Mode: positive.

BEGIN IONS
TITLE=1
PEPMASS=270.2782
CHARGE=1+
57.0705 13 C4H9+
69.0700 1
71.0860 17 C5H11+ (loss of C12H25NO)
93.0697 1
158.1536 29 C9H20NO+ (loss of C8H16)
209.1162 1
270.2782 100 C17H36NO+ precursor
END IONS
Ion C17H36NO+, likely [M+H]+ of C17H35NO; structure open. Confidence 0.97. tR 2.0 min.
Ranked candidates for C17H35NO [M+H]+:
- N,N-bis(2-ethylhexyl)formamide, CCCCC(CC)CN(C=O)CC(CC)CCCC (28%)
- N,N-dioctylformamide, CCCCCCCCN(C=O)CCCCCCCC (6%)
- N-octylnonanamide, CCCCCCCCNC(=O)CCCCCCCC (4%)
- none of these (62%)

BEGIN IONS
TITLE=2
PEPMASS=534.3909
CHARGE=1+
56.0182 2
60.0813 4 C3H10N+
72.9509 2
86.0968 16 C5H12N+
94.8977 3
104.1071 100 C5H14NO+
124.9995 10 C2H6O4P+
184.0731 14 C5H15NO4P+
490.3953 3
534.3906 38 C28H57NO6P+ precursor
END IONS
Composition C28H57NO6P+; not identified further. Class: Glycerophospholipids. Confidence 0.99. tR 2.1 min.

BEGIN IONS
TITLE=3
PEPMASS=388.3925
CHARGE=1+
58.0658 17 C3H8N+
65.0391 1
89.0599 2
91.0545 45 C7H7+
133.0854 1
207.7862 2
296.3305 22 C20H42N+ (loss of C7H8)
371.2249 1
388.3926 100 C27H50N+ precursor
END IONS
Composition C27H50N+; not identified further. Class: Benzene and substituted derivatives. Confidence 1.00. tR 2.2 min.

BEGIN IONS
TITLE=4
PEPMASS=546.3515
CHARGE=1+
57.0705 2
60.0814 2
71.0735 2
71.0860 2
86.0968 18 C5H12N+
104.1072 100 C5H14NO+
146.9814 18 C2H5NaO4P+
341.3040 10 C21H41O3+
487.2783 46 C23H45NaO7P+ (loss of C3H9N)
546.3519 55 C26H54NNaO7P+ precursor
END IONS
Composition C26H54NNaO7P+; not identified further. Class: Glycerophospholipids. Confidence 1.00. tR 2.4 min.

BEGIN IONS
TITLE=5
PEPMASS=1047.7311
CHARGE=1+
86.0968 22 C5H12N+
104.1072 86 C5H14NO+
124.9998 9 C2H6O4P+
184.0729 100 C5H15NO4P+
258.1082 1
341.3042 2
506.3598 9 C26H53NO6P+
524.3700 48
627.4711 3
1047.7323 37 C52H109N2O14P2+ precursor
END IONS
Composition C52H109N2O14P2+; not identified further. Class: Glycerophospholipids. Confidence 0.99. tR 2.4 min.

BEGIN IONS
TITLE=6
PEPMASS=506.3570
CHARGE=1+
57.0705 3 C4H9+
71.0734 6
71.0859 3 C5H11+
86.0967 60 C5H12N+
124.9996 14 C2H6O4P+
163.0149 18 C5H8O4P+
181.0257 3 C5H10O5P+
184.0728 6 C5H15NO4P+
447.2859 9 C23H44O6P+ (loss of C3H9N)
506.3592 100 C26H53NO6P+ precursor
END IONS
Composition C26H53NO6P+; not identified further. Class: Glycerophospholipids. Confidence 1.00. tR 2.4 min.

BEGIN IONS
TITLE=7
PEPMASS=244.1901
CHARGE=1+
55.0548 27 C4H7+ (loss of C9H19NO3)
69.0704 38 C5H9+ (loss of C8H17NO3)
81.0703 49 C6H9+ (loss of C7H17NO3)
83.0859 74 C6H11+ (loss of C7H15NO3)
95.0858 30 C7H11+ (loss of C6H15NO3)
97.1014 67 C7H13+ (loss of C6H13NO3)
107.0857 29 C8H11+ (loss of C5H15NO3)
121.1012 34 C9H13+ (loss of C4H13NO3)
163.1476 100 C12H19+ (loss of CH7NO3)
181.1582 81 C12H21O+ (loss of CH5NO2)
END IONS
Composition C13H26NO3+; not identified further. Confidence 1.00. tR 2.6 min.

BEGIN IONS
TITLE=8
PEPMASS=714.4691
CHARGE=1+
73.0287 2
86.0968 23 C5H12N+
124.9996 11 C2H6O4P+
169.8909 2
184.0729 100 C5H15NO4P+
208.0188 10
295.7376 2
505.3157 2
714.4646 11 C38H69NO9P+ precursor
END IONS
Composition C38H69NO9P+; not identified further. Class: Glycerophospholipids. Confidence 0.90. tR 2.7 min.

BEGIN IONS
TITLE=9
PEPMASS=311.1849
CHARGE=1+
89.0601 5
111.0439 5 C6H7O2+
153.0536 8
209.1167 100 C12H17O3+ (loss of C5H10O2)
237.1120 68 C13H17O4+ (loss of C4H10O)
255.1225 23 C13H19O5+ (loss of C4H8)
268.2983 11
289.9822 5
293.1729 5
311.1831 18 C17H27O5+ precursor
END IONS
Ion C17H27O5+, likely [M+H]+ of C17H26O5; structure open. Confidence 0.82. tR 2.7 min.

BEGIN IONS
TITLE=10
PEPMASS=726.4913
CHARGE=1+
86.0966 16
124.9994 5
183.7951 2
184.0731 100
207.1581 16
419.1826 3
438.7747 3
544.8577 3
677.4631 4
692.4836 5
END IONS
Not annotated. tR 2.8 min.

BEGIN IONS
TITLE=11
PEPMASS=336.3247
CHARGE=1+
67.0547 24 C5H7+
69.0706 33 C5H9+
81.0703 32 C6H9+
83.0859 28 C6H11+
95.0857 44 C7H11+
97.1014 18 C7H13+
109.1014 25 C8H13+
301.2877 26
319.2999 72 C22H39O+ (loss of NH3)
336.3248 100 C22H42NO+ precursor
END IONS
Composition C22H42NO+; not identified further. Confidence 0.99. tR 3.6 min.

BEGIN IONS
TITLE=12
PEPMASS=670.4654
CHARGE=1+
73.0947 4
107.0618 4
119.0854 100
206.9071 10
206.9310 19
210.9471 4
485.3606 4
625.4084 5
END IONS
Unknown. tR 4.4 min.

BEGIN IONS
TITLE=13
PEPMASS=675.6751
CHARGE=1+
57.0705 8 C4H9+
69.0704 11 C5H9+
81.0703 11 C6H9+
83.0859 17 C6H11+
95.0858 8 C7H11+
97.1013 12 C7H13+
111.1167 7 C8H15+
121.1009 7 C9H13+
321.3146 15 C22H41O+
338.3407 100 C22H44NO+
END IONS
Composition C44H87N2O2+; not identified further. Class: Fatty Acyls. Confidence 0.99. tR 4.9 min.

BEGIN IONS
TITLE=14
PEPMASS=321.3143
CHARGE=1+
67.0546 10 C5H7+
69.0704 20 C5H9+
81.0702 18 C6H9+
83.0859 28 C6H11+
95.0858 24 C7H11+
97.1014 20 C7H13+
109.1011 13 C8H13+
207.1404 11
303.3043 14 C22H39+ (loss of H2O)
321.3144 100 C22H41O+ precursor
END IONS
Composition C22H41O+; not identified further. Class: Fatty Acyls. Possibly formed in the source. Confidence 1.00. tR 4.9 min.

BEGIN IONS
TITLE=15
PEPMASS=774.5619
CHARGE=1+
60.0816 3
86.0967 19 C5H12N+
124.9995 8 C2H6O4P+
154.0334 2
184.0727 100 C5H15NO4P+
206.8001 15
496.2434 2
684.2992 2
774.5635 4 C42H81NO9P+ precursor
END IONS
Composition C42H81NO9P+; not identified further. Class: Glycerophospholipids. Confidence 0.95. tR 5.1 min.

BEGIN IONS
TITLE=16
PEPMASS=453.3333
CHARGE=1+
187.0364 95 C9H8NaO3+
208.2487 12
239.1592 6
453.3328 100 C28H46NaO3+ precursor
END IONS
Composition C28H46NaO3+; not identified further. Another ion of the same compound would help confirm this. Confidence 0.92. tR 6.4 min.

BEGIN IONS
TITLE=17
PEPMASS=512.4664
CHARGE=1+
71.0860 4
73.0291 4 C3H5O2+
85.0287 100 C4H5O2+
89.0600 11
133.0857 3
144.1013 3
179.0413 2
327.1980 3
407.9031 3
512.4662 71 C31H62NO4+ precursor
END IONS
Composition C31H62NO4+; not identified further. Class: Fatty Acyls. Confidence 0.99. tR 6.5 min.

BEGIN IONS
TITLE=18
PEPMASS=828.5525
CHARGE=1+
71.0735 3
71.9761 2
86.0966 15 C5H12N+
124.9994 9 C2H6O4P+
168.0320 2
184.0731 100 C5H15NO4P+
828.5417 10
END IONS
phosphatidylcholine; PC 40:9; C48H78NO8P; [M+H]+. Only the total of carbons and double bonds is known. tR 6.6 min.

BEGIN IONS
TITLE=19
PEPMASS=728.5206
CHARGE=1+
86.0969 22 C5H12N+
124.9995 12 C2H6O4P+
140.1782 2
184.0728 100 C5H15NO4P+
189.2342 2
190.1655 2
512.2603 2
524.2989 2
633.4299 2
728.5203 8 C40H75NO8P+ precursor
END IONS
Level 3: PC 32:3 | C40H74NO8P | [M+H]+. tR 7.0 min.

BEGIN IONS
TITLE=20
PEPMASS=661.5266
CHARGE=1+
60.0817 1
86.0966 15 C5H12N+
124.9997 8 C2H6O4P+
157.0487 1
184.0729 100 C5H15NO4P+
208.0509 10
563.3744 2
END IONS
Fragments are those of a sphingomyelin. Mass fits SM 31:1;O2, C36H73N2O6P, as [M+H]+. tR 7.1 min.

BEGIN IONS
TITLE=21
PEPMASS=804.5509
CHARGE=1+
60.0814 3
71.0734 2
86.0969 20 C5H12N+
104.1069 2
124.9997 11 C2H6O4P+
146.9812 2
184.0730 100 C5H15NO4P+
208.0131 2
804.5521 10 C46H79NO8P+ precursor
END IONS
phosphatidylcholine; PC 38:7; C46H78NO8P; [M+H]+. Only the total of carbons and double bonds is known. tR 7.5 min.

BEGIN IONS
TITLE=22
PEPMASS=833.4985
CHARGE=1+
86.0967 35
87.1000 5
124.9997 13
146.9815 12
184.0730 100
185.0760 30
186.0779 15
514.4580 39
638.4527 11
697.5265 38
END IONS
No confident match or formula. tR 8.1 min.

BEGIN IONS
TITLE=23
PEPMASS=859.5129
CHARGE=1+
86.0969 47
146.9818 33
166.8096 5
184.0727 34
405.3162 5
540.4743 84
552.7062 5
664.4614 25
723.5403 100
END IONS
No annotation. tR 8.2 min.

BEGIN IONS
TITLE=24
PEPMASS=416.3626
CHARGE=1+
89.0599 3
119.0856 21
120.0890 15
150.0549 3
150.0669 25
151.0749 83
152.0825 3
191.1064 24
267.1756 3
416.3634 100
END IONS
No annotation. tR 8.3 min.

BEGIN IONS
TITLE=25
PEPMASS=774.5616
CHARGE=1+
60.0814 2
86.0968 17 C5H12N+
124.9994 8 C2H6O4P+
159.0647 1
184.0728 100 C5H15NO4P+
208.8041 3
208.8237 2
774.5620 10 C42H81NO9P+ precursor
END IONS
Composition C42H81NO9P+; not identified further. Class: Glycerophospholipids. Confidence 0.95. tR 8.4 min.

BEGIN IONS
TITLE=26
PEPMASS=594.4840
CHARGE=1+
60.0815 7 C3H10N+
71.0737 1
86.0967 16 C5H12N+
104.1071 100 C5H14NO+
124.9997 9 C2H6O4P+
184.0730 17 C5H15NO4P+
207.0410 5 C7H12O5P+
594.4854 39 C32H69NO6P+ precursor
END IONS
Composition C32H69NO6P+; not identified further. Class: Glycerophospholipids. Confidence 1.00. tR 8.5 min.

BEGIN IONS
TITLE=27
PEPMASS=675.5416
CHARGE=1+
86.0969 17 C5H12N+
124.9999 4 C2H6O4P+
184.0727 100 C5H15NO4P+
208.0596 4
208.0797 19
257.0069 3
574.6096 3
675.5371 4 C37H76N2O6P+ precursor
END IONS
[M+H]+ of SM 32:1;O2, C37H75N2O6P (rule-based lipid annotation). tR 8.5 min.

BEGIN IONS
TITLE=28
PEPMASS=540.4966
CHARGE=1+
60.0815 4 C3H10N+
61.0124 3
73.0291 3
85.0287 100 C4H5O2+
89.0602 10
133.0851 3
205.9860 3
540.4996 68 C33H66NO4+ precursor
END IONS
Composition C33H66NO4+; not identified further. Class: Fatty Acyls. Confidence 0.98. tR 8.6 min.

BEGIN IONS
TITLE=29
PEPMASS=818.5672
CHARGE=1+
60.0815 2
86.0969 19 C5H12N+
98.0966 1
104.1070 1
124.9998 11 C2H6O4P+
184.0729 100 C5H15NO4P+
196.0742 1
393.2173 1
453.1583 1
818.5666 11 C47H81NO8P+ precursor
END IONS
Composition C47H81NO8P+; not identified further. Class: Glycerophospholipids. Confidence 0.94. tR 8.6 min.

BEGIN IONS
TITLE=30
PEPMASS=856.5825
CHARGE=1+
60.0814 3
86.0968 20 C5H12N+
124.9997 12 C2H6O4P+
184.0728 100 C5H15NO4P+
856.5801 7 C50H83NO8P+ precursor
END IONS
[M+H]+ of PC 42:9, C50H82NO8P. Confidence 0.99. tR 8.9 min.

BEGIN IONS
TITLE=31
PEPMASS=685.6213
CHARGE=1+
105.0700 100 C8H9+
117.0698 15 C9H9+
131.0854 17 C10H11+
184.0733 9
206.9184 14
384.3259 27 C26H42NO+
386.3410 56 C26H44NO+
401.3507 17
403.3664 15
667.6146 57 C44H79N2O2+ (loss of H2O)
END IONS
Ion C44H81N2O3+, likely [M+H]+ of C44H80N2O3; structure open. Class: Fatty Acyls. Confidence 0.81. tR 9.1 min.
Ranked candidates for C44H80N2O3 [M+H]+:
- CCCCCCCCCCCCCCCCCC(=O)NCc1cccc(CNC(=O)CCCCCCCCCCC(O)CCCCCC)c1 (30%)
- none of these (70%)

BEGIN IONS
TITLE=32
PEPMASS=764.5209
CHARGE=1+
67.0548 15 C5H7+
81.0702 15 C6H9+
86.0967 22 C5H12N+
91.0546 6 C7H7+
95.0857 16 C7H11+
105.0702 6 C8H9+
119.0853 6 C9H11+
184.0729 100 C5H15NO4P+
337.2749 9 C21H37O3+
623.5020 40
END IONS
Composition C43H75NO8P+; not identified further. Class: Glycerophospholipids. Confidence 1.00. tR 9.1 min.

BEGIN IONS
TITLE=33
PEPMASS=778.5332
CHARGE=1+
81.0702 12 C6H9+
86.0968 56 C5H12N+
93.0702 9 C7H9+
95.0858 11 C7H11+
146.9814 100 C2H5NaO4P+
206.8915 8
573.4863 10
595.4681 19
719.4585 16
778.5334 69 C42H78NNaO8P+ precursor
END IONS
[M+Na]+ of PC 34:3, C42H78NO8P. Confidence 0.92. tR 9.2 min.

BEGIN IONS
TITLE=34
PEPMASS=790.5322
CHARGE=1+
71.0863 10 C5H11+
81.0704 9 C6H9+
86.0968 81 C5H12N+
91.0547 9 C7H7+
146.9813 100 C2H5NaO4P+
184.0729 25
299.2573 20 C18H35O3+
607.4687 46
731.4566 17
790.5314 76 C43H78NNaO8P+ precursor
END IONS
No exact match. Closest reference: PC 36:4 ([M+Na]+ 804.5514), shifted by -14.0157 (-CH2). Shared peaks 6, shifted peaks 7. So [M+Na]+ of C43H78NO8P. Treat the relationship as a lead only. tR 9.3 min.

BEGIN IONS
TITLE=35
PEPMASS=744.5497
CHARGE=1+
60.0815 2
86.0966 21 C5H12N+
125.0005 5 C2H6O4P+
184.0729 100 C5H15NO4P+
231.7711 1
336.0528 2
744.5552 10 C41H79NO8P+ precursor
END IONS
Composition C41H79NO8P+; not identified further. Class: Glycerophospholipids. Confidence 0.99. tR 9.3 min.

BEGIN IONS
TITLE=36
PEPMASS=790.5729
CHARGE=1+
86.0968 22 C5H12N+
124.9995 8 C2H6O4P+
146.9814 2
184.0728 100 C5H15NO4P+
261.9283 2
527.4323 2
790.5643 12
END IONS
[M+H]+ of PC O-38:7, C46H80NO7P. Confidence 0.92. tR 9.4 min.

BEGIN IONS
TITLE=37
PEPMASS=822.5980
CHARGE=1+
60.0815 2
63.9596 2
68.9044 2
86.0967 17 C5H12N+
104.1071 2
107.9737 2
124.9997 10 C2H6O4P+
184.0729 100 C5H15NO4P+
683.1608 2
822.5955 9 C47H85NO8P+ precursor
END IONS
Composition C47H85NO8P+; not identified further. Class: Glycerophospholipids. Confidence 0.99. tR 9.5 min.

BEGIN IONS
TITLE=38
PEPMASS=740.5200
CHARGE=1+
67.0547 22 C5H7+
69.0707 4 C5H9+
81.0704 28 C6H9+
86.0966 18 C5H12N+
93.0703 5 C7H9+
95.0860 22 C7H11+
109.1018 4
124.9996 5 C2H6O4P+
184.0731 100 C5H15NO4P+
599.5024 49 C39H67O4+ (loss of C2H8NO4P)
END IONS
Composition C41H75NO8P+; not identified further. Class: Glycerophospholipids. Confidence 1.00. tR 9.6 min.

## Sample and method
Organism or sample type: Homo sapiens
MS platform: Q-Exactive HF
Run details: time: after training; treatment: after mindfulness training
Data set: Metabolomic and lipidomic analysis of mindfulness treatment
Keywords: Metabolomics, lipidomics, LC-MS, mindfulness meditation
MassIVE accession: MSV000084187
